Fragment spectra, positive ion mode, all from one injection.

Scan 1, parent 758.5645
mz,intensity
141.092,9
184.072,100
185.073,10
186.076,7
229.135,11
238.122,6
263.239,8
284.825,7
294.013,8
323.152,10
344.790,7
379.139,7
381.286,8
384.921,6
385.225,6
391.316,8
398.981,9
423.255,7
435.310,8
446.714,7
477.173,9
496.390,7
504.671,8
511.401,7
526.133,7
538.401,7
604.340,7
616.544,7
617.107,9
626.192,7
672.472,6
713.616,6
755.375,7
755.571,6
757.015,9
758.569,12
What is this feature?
Level 3: PC 34:2 | C42H80NO8P | [M+H]+. tR 9.3 min.
Assigned peaks: 184.072 = C9H12O4+•; 238.122 = C16H16NO+; 435.310 = C26H43O5+; 496.390 = C29H55NO3P+; 538.401 = C31H57NO4P+; 616.544 = C36H75NO4P+; 758.569 = precursor

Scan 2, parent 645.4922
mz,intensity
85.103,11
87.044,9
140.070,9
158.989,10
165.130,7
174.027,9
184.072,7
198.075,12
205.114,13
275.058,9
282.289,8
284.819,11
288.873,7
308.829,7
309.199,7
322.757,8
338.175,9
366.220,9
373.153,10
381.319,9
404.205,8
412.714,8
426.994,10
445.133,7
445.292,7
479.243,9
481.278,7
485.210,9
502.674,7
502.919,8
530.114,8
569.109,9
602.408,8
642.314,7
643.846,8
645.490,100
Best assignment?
Fragments are those of a sphingomyelin. Mass fits SM 30:2;O2, C35H69N2O6P, as [M+H]+. tR 10.1 min.
Assigned peaks: 87.044 = C4H7O2+; 140.070 = C7H10NO2+; 184.072 = C5H15NO4P+; 645.490 = precursor

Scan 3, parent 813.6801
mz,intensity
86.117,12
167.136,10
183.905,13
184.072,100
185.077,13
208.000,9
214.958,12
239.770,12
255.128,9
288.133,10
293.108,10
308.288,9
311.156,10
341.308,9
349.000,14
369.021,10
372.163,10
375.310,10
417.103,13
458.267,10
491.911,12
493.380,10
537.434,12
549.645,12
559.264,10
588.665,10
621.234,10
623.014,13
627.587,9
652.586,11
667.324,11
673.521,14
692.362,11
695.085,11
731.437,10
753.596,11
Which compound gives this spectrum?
Level 3: SM 42:2;O2 | C47H93N2O6P | [M+H]+. tR 9.4 min.
Assigned peaks: 184.072 = C5H15NO4P+; 208.000 = C5H7NO6P+; 537.434 = C32H60NO3P+•; 627.587 = C39H80O3P+

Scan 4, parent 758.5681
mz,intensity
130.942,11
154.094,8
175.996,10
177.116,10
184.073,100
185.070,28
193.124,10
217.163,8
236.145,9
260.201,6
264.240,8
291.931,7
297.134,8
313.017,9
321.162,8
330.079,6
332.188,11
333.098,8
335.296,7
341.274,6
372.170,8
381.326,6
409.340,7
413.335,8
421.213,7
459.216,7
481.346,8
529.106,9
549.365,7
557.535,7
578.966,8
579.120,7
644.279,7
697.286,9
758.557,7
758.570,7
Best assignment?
[M+H]+ of PC 34:2, C42H80NO8P (rule-based lipid annotation). tR 8.8 min.
Assigned peaks: 175.996 = CH7NO7P+; 184.073 = C5H15NO4P+; 260.201 = C17H26NO+; 335.296 = C22H39O2+; 481.346 = C28H50O4P+; 758.570 = precursor

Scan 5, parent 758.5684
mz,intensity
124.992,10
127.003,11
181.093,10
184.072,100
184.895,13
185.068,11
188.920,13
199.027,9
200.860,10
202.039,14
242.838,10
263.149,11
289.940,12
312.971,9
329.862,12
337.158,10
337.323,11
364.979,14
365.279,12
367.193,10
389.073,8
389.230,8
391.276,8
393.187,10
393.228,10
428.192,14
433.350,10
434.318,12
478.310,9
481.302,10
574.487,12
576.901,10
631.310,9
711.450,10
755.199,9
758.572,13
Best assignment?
[M+H]+ of PC 34:2, C42H80NO8P (rule-based lipid annotation). tR 9.3 min.
Assigned peaks: 127.003 = C5H3O4+; 184.072 = C5H15NO4P+; 185.068 = C8H11NO4+•; 202.039 = C8H11O4P+•; 389.230 = C16H38O8P+; 758.572 = precursor

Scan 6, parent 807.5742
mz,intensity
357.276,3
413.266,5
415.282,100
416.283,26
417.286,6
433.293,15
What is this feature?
Ion formula C48H80NaO8+; adduct and structure open. Likely class: Steroids and steroid derivatives. Confidence 0.97. tR 6.4 min.
Assigned peaks: 413.266 = C24H38NaO4+

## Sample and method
Organism: Mus musculus
MS platform: maXis
This injection: health: healthy; method: extraction methanol-water (1:1); C18 positive ESI; sex: female; genotype: specific pathogen free; extract: methanol-water (1:1)
Dataset: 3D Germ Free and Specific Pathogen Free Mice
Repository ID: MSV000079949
